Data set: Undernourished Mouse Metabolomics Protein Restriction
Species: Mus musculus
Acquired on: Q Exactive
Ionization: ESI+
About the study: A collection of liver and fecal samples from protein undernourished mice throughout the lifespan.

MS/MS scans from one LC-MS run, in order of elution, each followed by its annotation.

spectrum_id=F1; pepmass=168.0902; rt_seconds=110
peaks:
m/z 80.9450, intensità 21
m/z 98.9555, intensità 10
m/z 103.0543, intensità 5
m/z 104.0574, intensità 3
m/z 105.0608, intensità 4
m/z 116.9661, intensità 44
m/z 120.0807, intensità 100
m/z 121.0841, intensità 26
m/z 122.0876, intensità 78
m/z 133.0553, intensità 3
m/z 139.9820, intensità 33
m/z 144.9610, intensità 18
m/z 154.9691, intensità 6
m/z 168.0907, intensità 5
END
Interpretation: Unassigned.

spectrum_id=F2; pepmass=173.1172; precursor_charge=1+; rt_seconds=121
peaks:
m/z 55.0544, intensità 18 = C4H7+ (loss of C5H10O3)
m/z 67.0543, intensità 100 = C5H7+ (loss of C4H10O3)
m/z 71.0490, intensità 18 = C4H7O+ (loss of C5H10O2)
m/z 81.0698, intensità 29 = C6H9+ (loss of C3H8O3)
m/z 83.0853, intensità 9 = C6H11+ (loss of C3H6O3)
m/z 91.0539, intensità 10 = C7H7+ (loss of C2H10O3)
m/z 95.0854, intensità 19 = C7H11+ (loss of C2H6O3)
m/z 109.0647, intensità 12 = C7H9O+ (loss of C2H8O2)
m/z 109.1011, intensità 92 = C8H13+ (loss of CH2O2 + H2O)
m/z 113.0592, intensità 9 = C6H9O2+ (loss of C3H8O)
m/z 117.0696, intensità 8
m/z 127.0752, intensità 10 = C7H11O2+ (loss of C2H6O)
m/z 137.0597, intensità 11
m/z 173.1173, intensità 11 = C9H17O3+ (precursor)
END
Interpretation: Composition C9H17O3+; not identified further. Estimated probability 1.00.

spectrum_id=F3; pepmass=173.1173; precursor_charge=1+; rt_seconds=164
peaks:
m/z 55.0544, intensità 15 = C4H7+ (loss of C5H10O3)
m/z 57.0701, intensità 13 = C4H9+ (loss of C5H8O3)
m/z 67.0543, intensità 100 = C5H7+ (loss of C4H10O3)
m/z 71.0491, intensità 14 = C4H7O+ (loss of C5H10O2)
m/z 81.0699, intensità 38 = C6H9+ (loss of C3H8O3)
m/z 83.0853, intensità 14 = C6H11+ (loss of C3H6O3)
m/z 85.0648, intensità 18 = C5H9O+ (loss of C4H8O2)
m/z 95.0860, intensità 13 = C7H11+ (loss of C2H6O3)
m/z 99.0439, intensità 12 = C5H7O2+ (loss of C4H10O)
m/z 109.0646, intensità 16 = C7H9O+ (loss of C2H8O2)
m/z 109.1011, intensità 93 = C8H13+ (loss of CH2O2 + H2O)
m/z 127.0748, intensità 10 = C7H11O2+ (loss of C2H6O)
m/z 149.9397, intensità 12
m/z 155.0696, intensità 10
END
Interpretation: Composition C9H17O3+; not identified further. Estimated probability 1.00.

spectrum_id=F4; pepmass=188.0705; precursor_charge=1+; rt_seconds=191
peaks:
m/z 55.0543, intensità 12
m/z 83.0855, intensità 11
m/z 97.1008, intensità 13
m/z 107.0853, intensità 14
m/z 118.0648, intensità 37 = C8H8N+ (loss of C3H2O2)
m/z 125.0957, intensità 19
m/z 135.0799, intensità 10
m/z 142.1226, intensità 13
m/z 143.0722, intensità 11 = C10H9N+•
m/z 144.0805, intensità 26 = C10H10N+ (loss of CO2)
m/z 146.0596, intensità 100 = C9H8NO+ (loss of C2H2O)
m/z 153.0910, intensità 10
m/z 170.1171, intensità 50
m/z 188.0698, intensità 37 = C11H10NO2+ (precursor)
END
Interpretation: Composition C11H10NO2+; not identified further. May be an in-source fragment. Estimated probability 1.00.

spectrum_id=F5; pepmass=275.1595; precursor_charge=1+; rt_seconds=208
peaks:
m/z 57.0698, intensità 4 = C4H9+
m/z 58.9864, intensità 3
m/z 71.0856, intensità 4
m/z 84.0441, intensità 19 = C4H6NO+ (loss of C8H17NO4)
m/z 85.1012, intensità 3
m/z 86.0961, intensità 100 = C5H12N+ (loss of C7H11NO5)
m/z 92.0576, intensità 3
m/z 102.0546, intensità 11 = C4H8NO2+ (loss of C8H15NO3)
m/z 113.8742, intensità 3
m/z 144.0648, intensità 30 = C6H10NO3+ (loss of C6H13NO2)
m/z 162.0754, intensità 74 = C6H12NO4+ (loss of C6H11NO)
m/z 174.0448, intensità 4
m/z 202.1059, intensità 3
m/z 275.1591, intensità 38 = C12H23N2O5+ (precursor)
END
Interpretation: C12H23N2O5+; most likely C12H22N2O5 as [M+H]+. No structure assigned. Class: Carboxylic acids and derivatives. Estimated probability 0.99.
Structure candidates for C12H22N2O5 [M+H]+, most likely first: COC(=O)C(CCC(=O)O)NC(=O)C(N)CC(C)C (in silico) (0.11); other (0.89)

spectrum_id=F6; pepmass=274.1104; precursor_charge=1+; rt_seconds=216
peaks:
m/z 67.0543, intensità 15 = C5H7+
m/z 91.0542, intensità 58 = C7H7+ (loss of C5H13NO4S)
m/z 93.0698, intensità 14 = C7H9+ (loss of C5H11NO4S)
m/z 105.0698, intensità 100 = C8H9+ (loss of C4H11NO4S)
m/z 109.0649, intensità 12 = C7H9O+ (loss of C5H11NO3S)
m/z 119.0492, intensità 27 = C8H7O+ (loss of C4H13NO3S)
m/z 133.0648, intensità 47 = C9H9O+ (loss of C3H11NO3S)
m/z 137.0591, intensità 20 = C8H9O2+ (loss of C4H11NO2S)
m/z 151.0752, intensità 52 = C9H11O2+ (loss of C3H9NO2S)
m/z 161.0598, intensità 16 = C10H9O2+ (loss of C2H11NO2S)
m/z 179.0698, intensità 35 = C10H11O3+ (loss of C2H9NOS)
m/z 197.0811, intensità 47 = C10H13O4+ (loss of C2H7NS)
m/z 257.0838, intensità 69 = C12H17O4S+ (loss of NH3)
m/z 274.1111, intensità 34 = C12H20NO4S+ (precursor)
END
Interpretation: Tentative composition C12H20NO4S+. Estimated probability 0.80.

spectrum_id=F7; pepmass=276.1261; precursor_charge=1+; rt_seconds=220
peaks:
m/z 79.0540, intensità 16 = C6H7+ (loss of C6H15NO4S)
m/z 91.0538, intensità 16 = C7H7+ (loss of C5H15NO4S)
m/z 93.0697, intensità 47 = C7H9+ (loss of C5H13NO4S)
m/z 107.0486, intensità 18 = C7H7O+ (loss of C5H15NO3S)
m/z 107.0854, intensità 15 = C8H11+ (loss of C4H11NO4S)
m/z 117.0696, intensità 25 = C9H9+ (loss of C3H13NO4S)
m/z 121.0644, intensità 38 = C8H9O+ (loss of C4H13NO3S)
m/z 135.0800, intensità 100 = C9H11O+ (loss of C3H11NO3S)
m/z 153.0905, intensità 20 = C9H13O2+ (loss of C3H9NO2S)
m/z 163.0749, intensità 76 = C10H11O2+ (loss of C2H11NO2S)
m/z 181.0852, intensità 56 = C10H13O3+ (loss of C2H9NOS)
m/z 199.0958, intensità 24 = C10H15O4+ (loss of C2H7NS)
m/z 259.0987, intensità 92 = C12H19O4S+ (loss of NH3)
m/z 276.1254, intensità 46 = C12H22NO4S+ (precursor)
END
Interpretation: Composition C12H22NO4S+; not identified further. Estimated probability 0.99.

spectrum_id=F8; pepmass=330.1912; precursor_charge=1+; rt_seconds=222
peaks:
m/z 60.0809, intensità 18 = C3H10N+
m/z 67.0542, intensità 4 = C5H7+
m/z 70.0651, intensità 6 = C4H8N+
m/z 81.0696, intensità 6 = C6H9+
m/z 85.0283, intensità 78 = C4H5O2+
m/z 95.0856, intensità 18 = C7H11+
m/z 105.0698, intensità 8 = C8H9+
m/z 109.0646, intensità 4 = C7H9O+
m/z 123.0802, intensità 42 = C8H11O+
m/z 144.1018, intensità 4 = C7H14NO2+ (loss of C9H14O4)
m/z 151.0750, intensità 36 = C9H11O2+ (loss of C7H17NO4)
m/z 169.0851, intensità 7 = C9H13O3+ (loss of C7H15NO3)
m/z 253.1090, intensità 5
m/z 330.1906, intensità 100 = C16H28NO6+ (precursor)
END
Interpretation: Level 3: CAR 9:2;O2 | C16H27NO6 | [M+H]+. Only the carbons, unsaturation and extra oxygens of the chain are known.

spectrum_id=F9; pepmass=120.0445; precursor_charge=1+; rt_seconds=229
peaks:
m/z 65.0386, intensità 15 = C5H5+ (loss of C2HNO)
m/z 92.0493, intensità 85 = C6H6N+ (loss of CO)
m/z 103.0540, intensità 1
m/z 110.0599, intensità 1
m/z 120.0443, intensità 100 = C7H6NO+ (precursor)
END
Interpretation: C7H6NO+; most likely C7H5NO as [M+H]+. No structure assigned. Estimated probability 0.98.
Structure candidates for C7H5NO [M+H]+, most likely first: 2-Hydroxybenzonitrile, N#Cc1ccccc1O (0.44); 4-Hydroxybenzonitrile, N#Cc1ccc(O)cc1 (0.06); Anthranil, c1ccc2nocc2c1 (0.03); other (0.47)

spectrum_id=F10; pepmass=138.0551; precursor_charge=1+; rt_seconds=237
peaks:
m/z 55.9346, intensità 13
m/z 78.9497, intensità 2
m/z 88.9684, intensità 2
m/z 92.0493, intensità 8 = C6H6N+ (loss of CH2O2)
m/z 110.0599, intensità 2
m/z 114.9706, intensità 7
m/z 120.0443, intensità 100 = C7H6NO+ (loss of H2O)
m/z 128.9506, intensità 18
m/z 138.0553, intensità 5 = C7H8NO2+ (precursor)
END
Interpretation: Composition C7H8NO2+; not identified further. Estimated probability 1.00.

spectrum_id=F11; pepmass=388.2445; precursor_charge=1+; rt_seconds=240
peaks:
m/z 69.0699, intensità 4 = C5H9+
m/z 70.0652, intensità 3
m/z 84.0443, intensità 10 = C4H6NO+
m/z 86.0963, intensità 100 = C5H12N+
m/z 102.0548, intensità 4
m/z 144.0654, intensità 14 = C6H10NO3+
m/z 162.0758, intensità 41 = C6H12NO4+
m/z 175.1925, intensità 2
m/z 199.1804, intensità 14 = C11H23N2O+ (loss of C7H11NO5)
m/z 227.1746, intensità 24 = C12H23N2O2+ (loss of C6H11NO4)
m/z 260.0381, intensità 3
m/z 275.1595, intensità 8 = C12H23N2O5+ (loss of C6H11NO)
m/z 388.2433, intensità 21 = C18H34N3O6+ (precursor)
END
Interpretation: C18H34N3O6+; most likely C18H33N3O6 as [M+H]+. No structure assigned. Estimated probability 1.00.

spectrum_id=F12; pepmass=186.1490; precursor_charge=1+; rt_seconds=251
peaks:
m/z 57.0701, intensità 5 = C4H9+ (loss of C6H11NO2)
m/z 67.0542, intensità 8 = C5H7+ (loss of C5H13NO2)
m/z 74.0237, intensità 13 = C2H4NO2+ (loss of C8H16)
m/z 81.0699, intensità 37 = C6H9+ (loss of C4H11NO2)
m/z 83.0854, intensità 6 = C6H11+ (loss of C4H9NO2)
m/z 84.0807, intensità 7 = C5H10N+ (loss of C5H10O2)
m/z 86.0963, intensità 27
m/z 95.0855, intensità 8 = C7H11+ (loss of C3H9NO2)
m/z 123.0805, intensità 11
m/z 123.1167, intensità 70 = C9H15+ (loss of CH5NO2)
m/z 140.1432, intensità 100 = C9H18N+ (loss of CH2O2)
m/z 151.0751, intensità 12
m/z 158.1174, intensità 5
m/z 186.1486, intensità 60 = C10H20NO2+ (precursor)
END
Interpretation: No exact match. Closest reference: 2-amino-3-hydroxynonanoic acid, CCCCCCC(O)C(N)C(=O)O ([M+H-H2O]+ 172.1332), shifted by +14.0157 (+CH2). Ion formula C10H20NO2+. Reads as one more CH2 (methylated form or homolog). The formula is firmer than the structure.

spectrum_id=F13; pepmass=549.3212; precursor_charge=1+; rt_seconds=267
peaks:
m/z 95.0853, intensità 8 = C7H11+
m/z 126.0217, intensità 49 = C2H8NO3S+
m/z 183.1161, intensità 11 = C14H15+
m/z 209.1310, intensità 9 = C8H21N2O2S+
m/z 253.1576, intensità 11
m/z 317.2274, intensità 20
m/z 335.2367, intensità 44
m/z 353.2469, intensità 9
m/z 460.2521, intensità 28 = C26H38NO4S+ (loss of H11NO4)
m/z 478.2637, intensità 13
m/z 496.2725, intensità 25 = C26H42NO6S+ (loss of 2 H2O + NH3)
m/z 514.2822, intensità 18 = C26H44NO7S+ (loss of H2O + NH3)
m/z 532.2935, intensità 100 = C26H46NO8S+ (loss of NH3)
m/z 549.3274, intensità 32
END
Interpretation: Tentative composition C26H49N2O8S+. Estimated probability 0.51.
Structure candidates for C26H45NO8S [M+NH4]+, most likely first: CC(CCC(=O)NCCS(=O)(=O)O)C1CCC2(O)C3C(O)CC4CC(O)CC(O)C4(C)C3CCC12C (0.05); CC(CCC(=O)NCCS(=O)(=O)O)C1CCC2C3C(O)CC4C(O)C(O)CCC4(C)C3CC(O)C12C (0.05); other (0.90)

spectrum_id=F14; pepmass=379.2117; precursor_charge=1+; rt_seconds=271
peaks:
m/z 97.0646, intensità 7 = C6H9O+
m/z 105.0697, intensità 5 = C8H9+
m/z 121.0647, intensità 40 = C8H9O+
m/z 123.0804, intensità 7 = C8H11O+
m/z 145.1013, intensità 6 = C11H13+
m/z 147.1168, intensità 11 = C11H15+
m/z 157.1011, intensità 7 = C12H13+
m/z 173.0957, intensità 4 = C12H13O+
m/z 267.1739, intensità 5 = C19H23O+ (loss of C2H8O5)
m/z 279.1742, intensità 5 = C20H23O+ (loss of CH8O5)
m/z 307.1689, intensità 6 = C21H23O2+ (loss of H8O4)
m/z 325.1801, intensità 6 = C21H25O3+ (loss of 3 H2O)
m/z 343.1908, intensità 7 = C21H27O4+ (loss of 2 H2O)
m/z 379.2109, intensità 100 = C21H31O6+ (precursor)
END
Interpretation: C21H31O6+; most likely C21H30O6 as [M+H]+. No structure assigned. Estimated probability 0.96.
Structure candidates for C21H30O6 [M+H]+, most likely first: CC12CCC(=O)C=C1CCC1C2C(O)CC2(C)C1CCC2(O)C(=O)C(O)O (0.14); 18-hydroxycortisol, CC12CCC(=O)C=C1CCC1C2C(O)CC2(CO)C1CCC2(O)C(=O)CO (0.08); CC12CCC(=O)C=C1CC(O)C1C2C(O)CC2(C)C1CCC2(O)C(=O)CO (0.05); CC12CCC(=O)C=C1CCC1C2C(O)CC23COC(O)(CO)C2(O)CCC13 (0.05); CC12CCC(=O)C=C1CCC1C2C(O)CC2(C)C(O)(C(=O)CO)CCC12O (0.04); other (0.64)

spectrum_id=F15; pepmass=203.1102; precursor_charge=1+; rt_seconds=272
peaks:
m/z 55.0545, intensità 71 = C4H7+ (loss of C6H12O2S)
m/z 61.0108, intensità 38 = C2H5S+ (loss of C8H14O2)
m/z 67.0544, intensità 10 = C5H7+ (loss of C5H12O2S)
m/z 69.0334, intensità 8 = C4H5O+ (loss of C6H14OS)
m/z 69.0698, intensità 11 = C5H9+ (loss of C5H10O2S)
m/z 73.0284, intensità 10 = C3H5O2+ (loss of C7H14S)
m/z 79.0542, intensità 9 = C6H7+ (loss of C4H12O2S)
m/z 81.0697, intensità 12 = C6H9+ (loss of C4H10O2S)
m/z 83.0855, intensità 48 = C6H11+ (loss of C4H8O2S)
m/z 97.1011, intensità 100 = C7H13+ (loss of C3H6O2S)
m/z 107.0854, intensità 10 = C8H11+ (loss of C2H8O2S)
m/z 125.0959, intensità 58 = C8H13O+ (loss of C2H6OS)
m/z 143.1067, intensità 11 = C8H15O2+ (loss of C2H4S)
m/z 203.1090, intensità 7 = C10H19O2S+ (precursor)
END
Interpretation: Composition C10H19O2S+; not identified further. Estimated probability 0.98.

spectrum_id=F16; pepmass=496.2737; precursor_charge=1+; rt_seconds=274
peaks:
m/z 105.0697, intensità 11 = C8H9+
m/z 107.0851, intensità 7 = C8H11+
m/z 119.0853, intensità 7 = C9H11+
m/z 121.1008, intensità 10 = C9H13+
m/z 126.0218, intensità 37 = C2H8NO3S+
m/z 131.0854, intensità 7 = C10H11+
m/z 133.1009, intensità 8 = C10H13+
m/z 145.1010, intensità 10 = C11H13+
m/z 147.1171, intensità 6 = C11H15+
m/z 159.1162, intensità 10 = C12H15+
m/z 161.1317, intensità 9 = C12H17+
m/z 253.1940, intensità 8
m/z 478.2624, intensità 23
m/z 496.2722, intensità 100 = C26H42NO6S+ (precursor)
END
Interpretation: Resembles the [M+H-H2O]+ spectrum of taurohyocholic acid (CC(CCC(=O)NCCS(=O)(=O)O)C1CCC2C3C(O)C(O)C4CC(O)CCC4(C)C3CCC12C, m/z 498.2884); the precursor differs by -H2. That gives C26H42NO6S+. Treat the relationship as a lead only.

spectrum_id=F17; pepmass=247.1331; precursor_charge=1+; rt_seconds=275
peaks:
m/z 73.0284, intensità 5 = C3H5O2+ (loss of C12H14O)
m/z 81.0698, intensità 10 = C6H9+ (loss of C9H10O3)
m/z 105.0699, intensità 6 = C8H9+ (loss of C7H10O3)
m/z 109.0650, intensità 6 = C7H9O+ (loss of C8H10O2)
m/z 123.0804, intensità 6 = C8H11O+ (loss of C7H8O2)
m/z 131.0848, intensità 6 = C10H11+ (loss of C5H8O3)
m/z 135.0815, intensità 6
m/z 151.0752, intensità 100 = C9H11O2+ (loss of C6H8O)
m/z 191.1061, intensità 8 = C12H15O2+ (loss of C3H4O)
m/z 203.1059, intensità 36 = C13H15O2+ (loss of C2H4O)
m/z 205.1223, intensità 7 = C13H17O2+ (loss of C2H2O)
m/z 217.8255, intensità 5
m/z 229.1218, intensità 33 = C15H17O2+ (loss of H2O)
m/z 247.1322, intensità 56 = C15H19O3+ (precursor)
END
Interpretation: Composition C15H19O3+; not identified further. Class: Benzopyrans. Estimated probability 1.00.

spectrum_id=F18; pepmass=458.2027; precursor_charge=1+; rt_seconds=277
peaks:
m/z 66.9736, intensità 2
m/z 85.0284, intensità 4
m/z 124.0579, intensità 3
m/z 141.0183, intensità 9 = C6H5O4+
m/z 151.0751, intensità 100 = C9H11O2+
m/z 175.0768, intensità 3
m/z 203.9448, intensità 3
m/z 229.1225, intensità 7 = C15H17O2+
m/z 247.1326, intensità 18 = C15H19O3+
m/z 265.1431, intensità 42 = C15H21O4+ (loss of C6H11NO6)
m/z 458.2026, intensità 40 = C21H32NO10+ (precursor)
END
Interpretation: C21H32NO10+; most likely C21H28O10 as [M+NH4]+. No structure assigned. Estimated probability 0.98.
Structure candidates for C21H28O10 [M+NH4]+, most likely first: gamma-CEHC glucuronide, Cc1c(OC2OC(C(=O)O)C(O)C(O)C2O)cc2c(c1C)OC(C)(CCC(=O)O)CC2 (0.45); other (0.55)

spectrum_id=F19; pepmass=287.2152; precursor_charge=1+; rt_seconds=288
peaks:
m/z 56.0496, intensità 14 = C3H6N+
m/z 57.0701, intensità 6 = C4H9+
m/z 61.0108, intensità 11 = C2H5S+
m/z 67.0541, intensità 8 = C5H7+
m/z 69.0700, intensità 9 = C5H9+
m/z 81.0699, intensità 10 = C6H9+
m/z 83.0853, intensità 13 = C6H11+
m/z 95.0854, intensità 14 = C7H11+ (loss of C8H20N2OS)
m/z 97.1017, intensità 6 = C7H13+ (loss of C8H18N2OS)
m/z 137.8647, intensità 7
m/z 210.1849, intensità 84 = C13H24NO+ (loss of C2H7NS)
m/z 270.1882, intensità 25 = C15H28NOS+ (loss of NH3)
m/z 287.2142, intensità 100 = C15H31N2OS+ (precursor)
END
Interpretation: Composition C15H31N2OS+; not identified further. Estimated probability 0.97.

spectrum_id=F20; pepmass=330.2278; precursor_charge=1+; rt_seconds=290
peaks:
m/z 50.9406, intensità 5
m/z 60.0812, intensità 5 = C3H10N+
m/z 67.0543, intensità 37 = C5H7+
m/z 81.0700, intensità 6 = C6H9+
m/z 85.0284, intensità 12 = C4H5O2+
m/z 87.1101, intensità 5
m/z 109.1011, intensità 82 = C8H13+
m/z 123.8846, intensità 6
m/z 127.1114, intensità 42 = C8H15O+
m/z 219.9448, intensità 6
m/z 240.8568, intensità 6
m/z 330.2269, intensità 100 = C17H32NO5+ (precursor)
END
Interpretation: Composition C17H32NO5+; not identified further. Estimated probability 1.00.

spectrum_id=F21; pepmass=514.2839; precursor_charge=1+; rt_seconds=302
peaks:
m/z 81.0699, intensità 10 = C6H9+
m/z 95.0855, intensità 10 = C7H11+
m/z 105.0696, intensità 11 = C8H9+
m/z 126.0218, intensità 67 = C2H8NO3S+
m/z 159.1171, intensità 13 = C12H15+
m/z 197.1322, intensità 17 = C15H17+
m/z 199.1479, intensità 12 = C15H19+
m/z 213.1627, intensità 12 = C16H21+
m/z 253.1940, intensità 14 = C19H25+
m/z 307.2415, intensità 12 = C23H31+
m/z 335.2365, intensità 12 = C24H31O+ (loss of C2H13NO6S)
m/z 478.2618, intensità 100 = C26H40NO5S+ (loss of 2 H2O)
m/z 496.2726, intensità 57 = C26H42NO6S+ (loss of H2O)
m/z 514.2836, intensità 48 = C26H44NO7S+ (precursor)
END
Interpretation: Composition C26H44NO7S+; not identified further. Estimated probability 1.00.

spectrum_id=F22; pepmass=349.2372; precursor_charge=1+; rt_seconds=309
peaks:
m/z 81.0697, intensità 6 = C6H9+
m/z 93.0697, intensità 7 = C7H9+
m/z 95.0855, intensità 7 = C7H11+
m/z 97.0648, intensità 13 = C6H9O+
m/z 105.0695, intensità 7 = C8H9+
m/z 109.0647, intensità 8 = C7H9O+
m/z 119.0856, intensità 6 = C9H11+
m/z 121.0646, intensità 16 = C8H9O+
m/z 123.0804, intensità 9 = C8H11O+
m/z 133.1004, intensità 6 = C10H13+
m/z 145.1008, intensità 6 = C11H13+
m/z 271.2049, intensità 5 = C19H27O+ (loss of C2H6O3)
m/z 295.2054, intensità 8 = C21H27O+ (loss of 3 H2O)
m/z 349.2367, intensità 100 = C21H33O4+ (precursor)
END
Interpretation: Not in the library, but it fragments like Oxandrolone (CC12COC(=O)CC1CCC1C2CCC2(C)C1CCC2(C)O) offset by +42.0106 = +C2H2O. Ion C21H33O4+, neutral C21H32O4. The scaffold is a hypothesis.

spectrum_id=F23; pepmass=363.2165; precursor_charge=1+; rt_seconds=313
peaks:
m/z 81.0697, intensità 6 = C6H9+
m/z 97.0646, intensità 13 = C6H9O+
m/z 105.0700, intensità 9 = C8H9+
m/z 107.0855, intensità 6 = C8H11+
m/z 109.0649, intensità 7 = C7H9O+
m/z 121.0646, intensità 25 = C8H9O+
m/z 123.0801, intensità 13 = C8H11O+
m/z 133.1010, intensità 6 = C10H13+
m/z 145.1011, intensità 6 = C11H13+
m/z 175.1115, intensità 6 = C12H15O+ (loss of C9H16O4)
m/z 281.1894, intensità 9
m/z 309.1847, intensità 10
m/z 345.2040, intensità 9
m/z 363.2159, intensità 100 = C21H31O5+ (precursor)
END
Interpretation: C21H30O5, [M+H]+: Hydrocortisone or an isomer (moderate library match). CC12CCC(=O)C=C1CCC1C2C(O)CC2(C)C1CCC2(O)C(=O)CO

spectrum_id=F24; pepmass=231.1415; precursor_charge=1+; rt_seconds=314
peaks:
m/z 55.0544, intensità 18 = C4H7+ (loss of C8H16O2S)
m/z 61.0108, intensità 56 = C2H5S+ (loss of C10H18O2)
m/z 67.0543, intensità 16 = C5H7+ (loss of C7H16O2S)
m/z 69.0699, intensità 100 = C5H9+ (loss of C7H14O2S)
m/z 81.0699, intensità 19 = C6H9+ (loss of C6H14O2S)
m/z 83.0855, intensità 20 = C6H11+ (loss of C6H12O2S)
m/z 93.0698, intensità 29 = C7H9+ (loss of C5H14O2S)
m/z 95.0852, intensità 29 = C7H11+ (loss of C5H12O2S)
m/z 97.0647, intensità 39 = C6H9O+ (loss of C6H14OS)
m/z 107.0853, intensità 31 = C8H11+ (loss of C4H12O2S)
m/z 111.1166, intensità 16 = C8H15+ (loss of C4H8O2S)
m/z 135.1166, intensità 78 = C10H15+ (loss of C2H8O2S)
m/z 153.1271, intensità 67 = C10H17O+ (loss of C2H6OS)
m/z 231.1401, intensità 15 = C12H23O2S+ (precursor)
END
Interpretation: Composition C12H23O2S+; not identified further. Estimated probability 0.99.

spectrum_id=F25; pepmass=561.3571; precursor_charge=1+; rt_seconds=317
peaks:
m/z 126.0218, intensità 24 = C2H8NO3S+
m/z 145.1013, intensità 5 = C11H13+
m/z 199.1478, intensità 8 = C15H19+
m/z 209.1322, intensità 11
m/z 213.1628, intensità 6 = C16H21+
m/z 227.1420, intensità 7 = C16H19O+
m/z 227.1795, intensità 5 = C17H23+
m/z 319.2417, intensità 10 = C16H35N2O2S+
m/z 337.2516, intensità 18 = C16H37N2O3S+
m/z 462.2663, intensità 22 = C26H40NO4S+ (loss of C2H13NO3)
m/z 480.2769, intensità 5 = C26H42NO5S+ (loss of C2H11NO2)
m/z 498.2881, intensità 10 = C26H44NO6S+ (loss of C2H9NO)
m/z 516.2971, intensità 5 = C26H46NO7S+ (loss of C2H7N)
m/z 561.3560, intensità 100 = C28H53N2O7S+ (precursor)
END
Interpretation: Tentative composition C28H53N2O7S+. Estimated probability 0.75.

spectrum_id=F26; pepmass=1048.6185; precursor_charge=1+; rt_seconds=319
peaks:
m/z 107.0854, intensità 9 = C8H11+
m/z 126.0218, intensità 57 = C2H8NO3S+
m/z 145.1010, intensità 8 = C11H13+
m/z 159.1166, intensità 8 = C12H15+
m/z 199.1478, intensità 11 = C15H19+
m/z 208.0632, intensità 16 = C7H14NO4S+
m/z 209.1323, intensità 21
m/z 213.1633, intensità 8 = C16H21+
m/z 227.1424, intensità 17 = C16H19O+
m/z 319.2414, intensità 26
m/z 337.2518, intensità 44
m/z 462.2665, intensità 92
m/z 533.3246, intensità 13
m/z 1031.5906, intensità 100 = C52H91N2O14S2+ (loss of NH3)
END
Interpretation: Composition C52H94N3O14S2+; not identified further. Another ion of the same compound would help confirm this. Estimated probability 0.98.

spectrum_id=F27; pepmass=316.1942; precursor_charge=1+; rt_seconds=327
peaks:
m/z 55.0544, intensità 3
m/z 69.0699, intensità 3
m/z 76.0216, intensità 4 = C2H6NS+
m/z 77.0055, intensità 100 = C2H5OS+
m/z 79.0543, intensità 3
m/z 81.0697, intensità 4 = C6H9+
m/z 93.0698, intensità 7 = C7H9+
m/z 94.0321, intensità 93 = C2H8NOS+
m/z 95.0858, intensità 3
m/z 107.0856, intensità 3
m/z 163.1478, intensità 5 = C12H19+ (loss of C4H11NO3S)
m/z 256.1133, intensità 3
m/z 298.1266, intensità 3
m/z 316.1938, intensità 15 = C16H30NO3S+ (precursor)
END
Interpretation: Composition C16H30NO3S+; not identified further. Estimated probability 0.92.

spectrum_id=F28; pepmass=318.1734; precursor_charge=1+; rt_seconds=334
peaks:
m/z 55.0545, intensità 9 = C4H7+
m/z 69.0700, intensità 16 = C5H9+
m/z 81.0698, intensità 19 = C6H9+
m/z 86.9900, intensità 13 = C3H3OS+
m/z 95.0854, intensità 17 = C7H11+
m/z 99.0260, intensità 18 = C5H7S+
m/z 154.1590, intensità 18 = C10H20N+ (loss of C5H8O4S)
m/z 169.1047, intensità 10 = C10H17S+ (loss of C5H11NO4)
m/z 212.1477, intensità 9
m/z 214.1796, intensità 14 = C12H24NO2+ (loss of C3H4O2S)
m/z 258.1509, intensità 33 = C13H24NO2S+ (loss of C2H4O2)
m/z 274.1833, intensità 15 = C14H28NO2S+ (loss of CO2)
m/z 301.1466, intensità 18 = C15H25O4S+ (loss of NH3)
m/z 318.1736, intensità 100 = C15H28NO4S+ (precursor)
END
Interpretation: Composition C15H28NO4S+; not identified further. Estimated probability 0.90.

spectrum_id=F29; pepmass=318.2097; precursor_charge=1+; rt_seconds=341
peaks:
m/z 55.0544, intensità 4 = C4H7+
m/z 58.9952, intensità 7 = C2H3S+
m/z 67.0543, intensità 6 = C5H7+
m/z 69.0699, intensità 4 = C5H9+
m/z 76.0212, intensità 7 = C2H6NS+
m/z 77.0055, intensità 91 = C2H5OS+
m/z 81.0698, intensità 9 = C6H9+
m/z 94.0320, intensità 100 = C2H8NOS+
m/z 95.0852, intensità 16 = C7H11+
m/z 105.0699, intensità 4
m/z 109.1011, intensità 7 = C8H13+
m/z 123.1167, intensità 4 = C9H15+ (loss of C7H17NO3S)
m/z 300.2007, intensità 4
m/z 318.2096, intensità 27 = C16H32NO3S+ (precursor)
END
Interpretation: Composition C16H32NO3S+; not identified further. Estimated probability 0.96.

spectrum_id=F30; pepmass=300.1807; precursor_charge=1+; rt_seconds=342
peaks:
m/z 55.0181, intensità 62 = C3H3O+
m/z 55.0545, intensità 14 = C4H7+
m/z 69.0699, intensità 100 = C5H9+
m/z 83.0854, intensità 41 = C6H11+
m/z 84.0442, intensità 32 = C4H6NO+
m/z 93.0695, intensità 17 = C7H9+
m/z 97.0649, intensità 14 = C6H9O+
m/z 102.0551, intensità 14 = C4H8NO2+ (loss of C11H18O3)
m/z 107.0855, intensità 16 = C8H11+ (loss of C7H15NO5)
m/z 130.0497, intensità 76 = C5H8NO3+ (loss of C10H18O2)
m/z 135.1166, intensità 20 = C10H15+ (loss of C5H11NO5)
m/z 148.0606, intensità 25 = C5H10NO4+ (loss of C10H16O)
m/z 153.1272, intensità 80 = C10H17O+ (loss of C5H9NO4)
m/z 300.1803, intensità 21 = C15H26NO5+ (precursor)
END
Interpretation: Composition C15H26NO5+; not identified further. Class: Carboxylic acids and derivatives. Estimated probability 1.00.

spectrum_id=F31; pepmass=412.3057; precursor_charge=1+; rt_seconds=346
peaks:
m/z 105.0697, intensità 8 = C8H9+
m/z 107.0853, intensità 9 = C8H11+
m/z 119.0855, intensità 7 = C9H11+
m/z 133.1009, intensità 8 = C10H13+
m/z 159.1167, intensità 9 = C12H15+
m/z 171.1166, intensità 11 = C13H15+
m/z 213.1267, intensità 7 = C15H17O+ (loss of C8H25NO4)
m/z 213.1635, intensità 11 = C16H21+ (loss of C7H21NO5)
m/z 281.2258, intensità 11 = C21H29+ (loss of C2H13NO5)
m/z 323.2365, intensità 8 = C23H31O+ (loss of H11NO4)
m/z 341.2469, intensità 100 = C23H33O2+ (loss of H9NO3)
m/z 359.2574, intensità 64 = C23H35O3+ (loss of 2 H2O + NH3)
m/z 377.2680, intensità 24 = C23H37O4+ (loss of H2O + NH3)
m/z 412.3051, intensità 33 = C23H42NO5+ (precursor)
END
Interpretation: Composition C23H42NO5+; not identified further. Class: Steroids and steroid derivatives. Estimated probability 1.00.

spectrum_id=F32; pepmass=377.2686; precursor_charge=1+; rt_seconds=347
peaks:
m/z 81.0697, intensità 8 = C6H9+
m/z 93.0699, intensità 10 = C7H9+
m/z 95.0854, intensità 6 = C7H11+
m/z 105.0698, intensità 9 = C8H9+
m/z 107.0852, intensità 10 = C8H11+
m/z 119.0854, intensità 9 = C9H11+
m/z 133.1011, intensità 13 = C10H13+
m/z 171.1166, intensità 9 = C13H15+
m/z 213.1630, intensità 12 = C16H21+ (loss of C7H16O4)
m/z 281.2253, intensità 9 = C21H29+ (loss of C2H8O4)
m/z 323.2361, intensità 12 = C23H31O+ (loss of 3 H2O)
m/z 341.2470, intensità 100 = C23H33O2+ (loss of 2 H2O)
m/z 359.2575, intensità 25 = C23H35O3+ (loss of H2O)
m/z 377.2686, intensità 11 = C23H37O4+ (precursor)
END
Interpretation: Composition C23H37O4+; not identified further. Estimated probability 1.00.

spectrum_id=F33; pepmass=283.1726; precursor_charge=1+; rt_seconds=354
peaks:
m/z 55.0544, intensità 29 = C4H7+
m/z 67.0543, intensità 38 = C5H7+
m/z 69.0698, intensità 43 = C5H9+
m/z 79.0541, intensità 87 = C6H7+
m/z 81.0698, intensità 57 = C6H9+
m/z 83.0855, intensità 25 = C6H11+
m/z 91.0540, intensità 21 = C7H7+ (loss of C9H20O2S)
m/z 93.0698, intensità 100 = C7H9+ (loss of C9H18O2S)
m/z 95.0856, intensità 32 = C7H11+ (loss of C9H16O2S)
m/z 107.0854, intensità 51 = C8H11+ (loss of C8H16O2S)
m/z 109.1009, intensità 20 = C8H13+ (loss of C8H14O2S)
m/z 121.1011, intensità 45 = C9H13+ (loss of C7H14O2S)
m/z 163.1479, intensità 80 = C12H19+ (loss of C4H8O2S)
m/z 283.1728, intensità 58 = C16H27O2S+ (precursor)
END
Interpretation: Composition C16H27O2S+; not identified further. Another ion of the same compound would help confirm this. Estimated probability 0.91.
